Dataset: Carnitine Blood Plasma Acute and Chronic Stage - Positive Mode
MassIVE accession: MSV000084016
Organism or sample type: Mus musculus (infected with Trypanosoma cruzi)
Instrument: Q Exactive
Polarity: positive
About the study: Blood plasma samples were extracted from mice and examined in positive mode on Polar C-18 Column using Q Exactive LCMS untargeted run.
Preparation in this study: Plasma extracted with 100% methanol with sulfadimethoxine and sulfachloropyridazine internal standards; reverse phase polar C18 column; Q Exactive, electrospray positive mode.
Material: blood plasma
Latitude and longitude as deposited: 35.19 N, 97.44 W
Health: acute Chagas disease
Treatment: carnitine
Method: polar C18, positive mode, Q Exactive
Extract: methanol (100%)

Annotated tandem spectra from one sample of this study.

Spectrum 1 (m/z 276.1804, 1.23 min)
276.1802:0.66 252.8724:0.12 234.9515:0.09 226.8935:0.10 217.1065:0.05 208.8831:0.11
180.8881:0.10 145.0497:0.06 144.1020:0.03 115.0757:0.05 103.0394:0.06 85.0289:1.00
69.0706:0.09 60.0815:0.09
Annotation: [M+H]+ of CAR 6:0;O, C13H25NO5 (rule-based lipid annotation).
Assigned peaks: 60.0815 C3H10N+; 69.0706 C5H9+; 85.0289 C4H5O2+; 103.0394 C4H7O3+; 115.0757 C6H11O2+; 145.0497 C6H9O4+; 276.1802 C13H26NO5+ (precursor)

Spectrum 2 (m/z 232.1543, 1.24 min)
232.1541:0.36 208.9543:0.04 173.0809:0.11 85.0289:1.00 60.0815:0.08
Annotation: Lipid CAR 4:0 (C11H22NO4, [M]+), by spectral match.
Assigned peaks: 60.0815 C3H10N+; 85.0289 C4H5O2+; 173.0809 C8H13O4+ (C3H9N lost); 232.1541 C11H22NO4+ (precursor)

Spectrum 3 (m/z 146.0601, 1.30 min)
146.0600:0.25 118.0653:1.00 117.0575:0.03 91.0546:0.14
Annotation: Composition C9H8NO+; not identified further. Possibly formed in the source.
Assigned peaks: 91.0546 C7H7+ (C2HNO lost); 118.0653 C8H8N+ (CO lost); 146.0600 C9H8NO+ (precursor)

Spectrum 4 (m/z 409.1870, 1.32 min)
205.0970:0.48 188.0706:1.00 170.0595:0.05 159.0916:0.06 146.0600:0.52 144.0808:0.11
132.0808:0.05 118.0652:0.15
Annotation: Composition C22H25N4O4+; not identified further.
Assigned peaks: 118.0652 C8H8N+; 132.0808 C9H10N+; 144.0808 C10H10N+; 146.0600 C9H8NO+; 159.0916 C10H11N2+; 188.0706 C11H10NO2+; 205.0970 C11H13N2O2+
Structure candidates for C11H12N2O2 [2M+H]+, most likely first: Tryptophan, NC(Cc1c[nH]c2ccccc12)C(=O)O (30%); something else (70%)

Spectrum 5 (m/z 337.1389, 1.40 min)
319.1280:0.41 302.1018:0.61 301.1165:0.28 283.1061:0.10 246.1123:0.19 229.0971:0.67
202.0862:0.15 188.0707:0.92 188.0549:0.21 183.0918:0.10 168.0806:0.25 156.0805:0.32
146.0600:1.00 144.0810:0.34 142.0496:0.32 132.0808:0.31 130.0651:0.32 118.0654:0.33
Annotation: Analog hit: 1-beta-D-Glucopyranosyl-L-tryptophan | NC(Cc1cn(C2OC(CO)C(O)C(O)C2O)c2ccccc12)C(=O)O | [M+H]+ | delta -30.0106 | -CH2O. Ion C16H21N2O6+, neutral C16H20N2O6. The link is tentative.
Assigned peaks: 118.0654 C8H8N+; 130.0651 C9H8N+; 132.0808 C9H10N+; 142.0496 C6H8NO3+; 144.0810 C10H10N+; 146.0600 C9H8NO+; 156.0805 C11H10N+; 168.0806 C12H10N+; 183.0918 C12H11N2+; 188.0549 C7H10NO5+; 188.0707 C11H10NO2+; 202.0862 C12H12NO2+; 229.0971 C13H13N2O2+; 246.1123 C14H16NO3+ (C2H5NO3 lost); 302.1018 C16H16NO5+ (H2O + NH3 lost)

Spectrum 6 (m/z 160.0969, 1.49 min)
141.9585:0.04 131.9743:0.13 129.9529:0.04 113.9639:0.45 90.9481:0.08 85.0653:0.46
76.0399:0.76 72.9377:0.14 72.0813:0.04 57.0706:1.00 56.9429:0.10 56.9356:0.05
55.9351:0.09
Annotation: Ion C7H14NO3+, likely [M+H]+ of C7H13NO3; structure open.
Assigned peaks: 57.0706 C4H9+; 76.0399 C2H6NO2+ (C5H8O lost); 85.0653 C5H9O+ (C2H5NO2 lost)
Structure candidates for C7H13NO3 [M+H]+, most likely first: Gly-C5:0, CCCCC(=O)NCC(=O)O (31%); Isovalerylglycine, CC(C)CC(=O)NCC(=O)O (15%); 2-methylbutyrylglycine, CCC(C)C(=O)NCC(=O)O (5%); something else (49%)

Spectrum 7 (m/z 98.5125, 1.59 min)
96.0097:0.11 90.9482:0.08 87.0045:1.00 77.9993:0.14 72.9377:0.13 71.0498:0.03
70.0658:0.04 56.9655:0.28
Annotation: Not annotated.

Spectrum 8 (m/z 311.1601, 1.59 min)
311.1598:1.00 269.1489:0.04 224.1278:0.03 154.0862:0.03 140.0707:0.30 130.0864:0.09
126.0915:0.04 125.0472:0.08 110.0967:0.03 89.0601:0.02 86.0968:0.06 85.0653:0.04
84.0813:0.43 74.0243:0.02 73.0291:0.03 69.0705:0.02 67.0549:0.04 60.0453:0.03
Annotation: Ion C15H23N2O5+, likely [M+H]+ of C15H22N2O5; structure open.
Assigned peaks: 60.0453 C2H6NO+; 67.0549 C5H7+; 69.0705 C5H9+; 73.0291 C3H5O2+; 74.0243 C2H4NO2+; 84.0813 C5H10N+; 85.0653 C5H9O+; 86.0968 C5H12N+; 89.0601 C4H9O2+; 110.0967 C7H12N+; 125.0472 C6H7NO2+•; 126.0915 C7H12NO+; 130.0864 C6H12NO2+; 140.0707 C7H10NO2+; 154.0862 C8H12NO2+; 224.1278 C12H18NO3+ (C3H5NO2 lost); 311.1598 C15H23N2O5+ (precursor)
Structure candidates for C15H22N2O5 [M+H]+, most likely first: COc1cn(CCCCC(NC(C)=O)C(=O)O)c(C)cc1=O (in silico) (7%); CCc1c(O)c(=O)ccn1CCCCC(NC(C)=O)C(=O)O (in silico) (3%); something else (90%)

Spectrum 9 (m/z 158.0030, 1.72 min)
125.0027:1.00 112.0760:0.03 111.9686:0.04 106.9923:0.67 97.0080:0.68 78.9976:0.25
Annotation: Unassigned.

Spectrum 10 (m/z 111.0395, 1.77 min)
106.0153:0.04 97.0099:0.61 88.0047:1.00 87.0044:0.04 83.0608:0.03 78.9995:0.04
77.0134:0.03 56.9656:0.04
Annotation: Not annotated.

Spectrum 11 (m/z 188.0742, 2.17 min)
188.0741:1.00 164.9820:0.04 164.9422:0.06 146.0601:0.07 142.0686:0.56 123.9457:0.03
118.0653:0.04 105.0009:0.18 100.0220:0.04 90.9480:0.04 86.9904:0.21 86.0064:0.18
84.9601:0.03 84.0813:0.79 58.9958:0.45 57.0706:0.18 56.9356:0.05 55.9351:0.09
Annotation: Composition C8H14NO2S+; not identified further.
Assigned peaks: 57.0706 C4H9+; 58.9958 C2H3S+; 84.0813 C5H10N+; 86.0064 C3H4NS+; 86.9904 C3H3OS+; 100.0220 C4H6NS+ (C4H8O2 lost); 105.0009 C3H5O2S+ (C5H9N lost); 118.0653 C8H8N+ (H6O2S lost); 142.0686 C7H12NS+ (CH2O2 lost); 188.0741 C8H14NO2S+ (precursor)

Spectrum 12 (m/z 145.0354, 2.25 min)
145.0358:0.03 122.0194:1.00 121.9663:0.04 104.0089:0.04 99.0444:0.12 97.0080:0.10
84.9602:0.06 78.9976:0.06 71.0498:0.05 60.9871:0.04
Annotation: Unassigned.

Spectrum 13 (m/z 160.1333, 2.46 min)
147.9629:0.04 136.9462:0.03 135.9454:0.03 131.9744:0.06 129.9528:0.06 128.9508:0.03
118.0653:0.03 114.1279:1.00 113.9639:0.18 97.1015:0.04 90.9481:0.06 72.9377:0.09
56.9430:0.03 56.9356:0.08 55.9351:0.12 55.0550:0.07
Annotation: Composition C8H18NO2+; not identified further.
Assigned peaks: 55.0550 C4H7+; 97.1015 C7H13+ (CH5NO2 lost); 114.1279 C7H16N+ (CH2O2 lost)

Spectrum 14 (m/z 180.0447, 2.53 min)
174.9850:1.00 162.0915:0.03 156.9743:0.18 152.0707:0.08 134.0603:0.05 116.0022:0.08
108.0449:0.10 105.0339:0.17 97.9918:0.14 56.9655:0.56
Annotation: Unassigned.

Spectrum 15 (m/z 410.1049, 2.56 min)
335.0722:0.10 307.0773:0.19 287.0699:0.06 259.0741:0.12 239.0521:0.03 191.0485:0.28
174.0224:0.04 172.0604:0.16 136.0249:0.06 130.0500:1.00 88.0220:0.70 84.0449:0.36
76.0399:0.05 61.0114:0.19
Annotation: Ion C14H24N3O7S2+, likely [M+H]+ of C14H23N3O7S2; structure open. Likely class: Carboxylic acids and derivatives.
Assigned peaks: 61.0114 C2H5S+; 76.0399 C2H6NO2+; 84.0449 C4H6NO+; 88.0220 C3H6NS+; 130.0500 C5H8NO3+; 172.0604 C7H10NO4+; 191.0485 C6H11N2O3S+; 287.0699 C11H15N2O5S+
Structure candidates for C14H23N3O7S2 [M+H]+, most likely first: CSCSCC(NC(=O)CCC(NC(C)=O)C(=O)O)C(=O)NCC(=O)O (in silico) (21%); CSCSCC(NC(=O)C(CCC(=O)O)NC(C)=O)C(=O)NCC(=O)O (8%); something else (71%)

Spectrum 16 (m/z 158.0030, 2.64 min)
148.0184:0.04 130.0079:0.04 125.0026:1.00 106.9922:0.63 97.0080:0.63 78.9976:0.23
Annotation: No annotation.

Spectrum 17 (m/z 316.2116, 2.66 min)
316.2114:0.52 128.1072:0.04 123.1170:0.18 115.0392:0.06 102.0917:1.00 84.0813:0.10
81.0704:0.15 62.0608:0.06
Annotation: Ion C16H30NO5+, likely [M+H]+ of C16H29NO5; structure open. Likely class: Fatty Acyls.
Assigned peaks: 62.0608 C2H8NO+; 81.0704 C6H9+; 84.0813 C5H10N+; 102.0917 C5H12NO+; 115.0392 C5H7O3+; 123.1170 C9H15+; 128.1072 C7H14NO+; 316.2114 C16H30NO5+ (precursor)
Structure candidates for C16H29NO5 [M+H]+, most likely first: COC(=O)CCC(=O)OCCN1C(C)(C)CC(O)CC1(C)C (11%); CC1(C)CC(OC(=O)CCCC(=O)O)CC(C)(C)N1CCO (in silico) (3%); COC(=O)CCC(=O)OC1CC(C)(C)N(CCO)C(C)(C)C1 (in silico) (3%); something else (83%)

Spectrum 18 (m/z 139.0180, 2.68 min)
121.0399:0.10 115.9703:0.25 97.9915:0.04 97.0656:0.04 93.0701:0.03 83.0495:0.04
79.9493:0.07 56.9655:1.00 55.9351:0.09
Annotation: Not annotated.

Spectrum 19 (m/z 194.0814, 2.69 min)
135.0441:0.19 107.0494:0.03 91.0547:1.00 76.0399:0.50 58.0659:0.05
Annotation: Phenylacetylglycine, O=C(O)CNC(=O)Cc1ccccc1; C10H11NO3, [M+H]+. No standard was run.
Assigned peaks: 58.0659 C3H8N+; 76.0399 C2H6NO2+; 91.0547 C7H7+ benzyl/tropylium; 135.0441 C8H7O2+ (C2H5NO lost)
Structure candidates for C10H11NO3 [M+H]+, most likely first: Phenylacetylglycine, O=C(O)CNC(=O)Cc1ccccc1 (93%); something else (7%)

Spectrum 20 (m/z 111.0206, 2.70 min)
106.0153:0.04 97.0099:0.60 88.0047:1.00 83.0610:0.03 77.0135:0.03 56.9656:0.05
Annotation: No confident match or formula.

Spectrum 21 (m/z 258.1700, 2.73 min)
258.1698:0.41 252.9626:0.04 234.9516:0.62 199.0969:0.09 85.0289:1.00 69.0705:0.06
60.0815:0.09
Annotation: Lipid: CAR 6:1 (C13H23NO4, [M+H]+). Double-bond position and branching are not determined.
Assigned peaks: 60.0815 C3H10N+; 69.0705 C5H9+; 85.0289 C4H5O2+; 199.0969 C10H15O4+ (C3H9N lost); 258.1698 C13H24NO4+ (precursor)

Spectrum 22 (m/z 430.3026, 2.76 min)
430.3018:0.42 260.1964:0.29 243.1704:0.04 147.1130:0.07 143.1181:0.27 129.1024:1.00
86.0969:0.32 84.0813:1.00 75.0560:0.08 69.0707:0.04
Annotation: Ion C20H40N5O5+, likely [M+H]+ of C20H39N5O5; structure open.
Assigned peaks: 75.0560 C2H7N2O+; 84.0813 C5H10N+; 86.0969 C5H12N+; 129.1024 C6H13N2O+; 143.1181 C7H15N2O+; 147.1130 C6H15N2O2+; 260.1964 C12H26N3O3+; 430.3018 C20H40N5O5+ (precursor)

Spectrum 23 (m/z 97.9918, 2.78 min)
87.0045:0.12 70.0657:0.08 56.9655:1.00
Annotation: No annotation.

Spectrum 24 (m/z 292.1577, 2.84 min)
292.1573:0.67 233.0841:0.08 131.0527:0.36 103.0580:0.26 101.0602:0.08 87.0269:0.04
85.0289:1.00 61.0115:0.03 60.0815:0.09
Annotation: Ion C13H26NO4S+, likely [M]+ of C13H26NO4S; structure open.
Assigned peaks: 60.0815 C3H10N+; 85.0289 C4H5O2+; 101.0602 C5H9O2+; 103.0580 C5H11S+; 131.0527 C6H11OS+; 233.0841 C10H17O4S+ (C3H9N lost); 292.1573 C13H26NO4S+ (precursor)
Structure candidates for C13H26NO4S [M]+, most likely first: CSCCCCC(=O)OC(CC(=O)O)C[N+](C)(C)C (in silico) (22%); something else (78%)

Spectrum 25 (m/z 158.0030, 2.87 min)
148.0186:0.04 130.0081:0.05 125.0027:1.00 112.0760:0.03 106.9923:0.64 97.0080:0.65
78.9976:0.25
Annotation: Not annotated.

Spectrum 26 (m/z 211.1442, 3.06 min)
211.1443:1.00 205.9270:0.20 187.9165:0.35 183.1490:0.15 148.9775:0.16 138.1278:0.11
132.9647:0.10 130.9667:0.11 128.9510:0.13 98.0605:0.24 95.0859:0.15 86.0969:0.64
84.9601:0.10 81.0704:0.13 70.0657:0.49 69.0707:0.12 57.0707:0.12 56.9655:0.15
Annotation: Composition C11H19N2O2+; not identified further.
Assigned peaks: 57.0707 C4H9+; 69.0707 C5H9+; 70.0657 C4H8N+; 81.0704 C6H9+; 86.0969 C5H12N+; 95.0859 C7H11+; 98.0605 C5H8NO+; 138.1278 C9H16N+ (C2H3NO2 lost); 183.1490 C10H19N2O+ (CO lost); 211.1443 C11H19N2O2+ (precursor)
Structure candidates for C11H18N2O2 [M+H]+, most likely first: Cyclo(proline-leucine), CC(C)CC1NC(=O)C2CCCN2C1=O (11%); something else (89%)

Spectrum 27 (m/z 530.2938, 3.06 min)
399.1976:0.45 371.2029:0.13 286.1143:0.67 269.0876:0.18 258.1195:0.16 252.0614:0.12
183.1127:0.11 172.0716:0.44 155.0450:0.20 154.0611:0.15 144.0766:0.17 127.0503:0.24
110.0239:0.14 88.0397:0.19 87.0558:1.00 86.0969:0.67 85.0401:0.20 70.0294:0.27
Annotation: Ion C22H40N7O8+, likely [M+H]+ of C22H39N7O8; structure open.
Assigned peaks: 70.0294 C3H4NO+; 85.0401 C3H5N2O+; 86.0969 C5H12N+; 87.0558 C3H7N2O+; 88.0397 C3H6NO2+; 110.0239 C5H4NO2+; 127.0503 C5H7N2O2+; 144.0766 C5H10N3O2+; 154.0611 C6H8N3O2+; 155.0450 C6H7N2O3+; 172.0716 C6H10N3O3+; 183.1127 C9H15N2O2+; 252.0614 C10H10N3O5+; 269.0876 C8H11N7O4+•; 286.1143 C10H16N5O5+

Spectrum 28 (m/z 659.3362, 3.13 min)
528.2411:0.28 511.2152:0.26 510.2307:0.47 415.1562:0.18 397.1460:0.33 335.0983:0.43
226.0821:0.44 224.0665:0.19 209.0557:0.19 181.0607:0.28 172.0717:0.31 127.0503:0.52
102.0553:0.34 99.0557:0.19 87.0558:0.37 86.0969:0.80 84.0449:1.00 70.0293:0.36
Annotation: Ion C27H47N8O11+, likely [M+H]+ of C27H46N8O11; structure open.
Assigned peaks: 70.0293 C3H4NO+; 84.0449 C4H6NO+; 86.0969 C5H12N+; 87.0558 C3H7N2O+; 99.0557 C4H7N2O+; 102.0553 C4H8NO2+; 127.0503 C5H7N2O2+; 172.0717 C6H10N3O3+; 181.0607 C8H9N2O3+; 209.0557 C9H9N2O4+; 224.0665 C9H10N3O4+; 226.0821 C9H12N3O4+; 510.2307 C21H32N7O8+; 511.2152 C21H31N6O9+; 528.2411 C21H34N7O9+

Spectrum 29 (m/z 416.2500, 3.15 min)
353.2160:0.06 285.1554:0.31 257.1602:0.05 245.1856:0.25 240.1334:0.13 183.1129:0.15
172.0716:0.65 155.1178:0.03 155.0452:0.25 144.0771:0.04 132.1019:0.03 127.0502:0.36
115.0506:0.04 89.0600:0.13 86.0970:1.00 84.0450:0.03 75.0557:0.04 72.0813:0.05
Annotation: Ion C18H34N5O6+, likely [M+H]+ of C18H33N5O6; structure open. Likely class: Polypeptides.
Assigned peaks: 72.0813 C4H10N+; 86.0970 C5H12N+; 89.0600 C4H9O2+; 115.0506 C4H7N2O2+; 127.0502 C5H7N2O2+; 155.0452 C6H7N2O3+; 172.0716 C6H10N3O3+; 183.1129 C9H15N2O2+; 285.1554 C12H21N4O4+
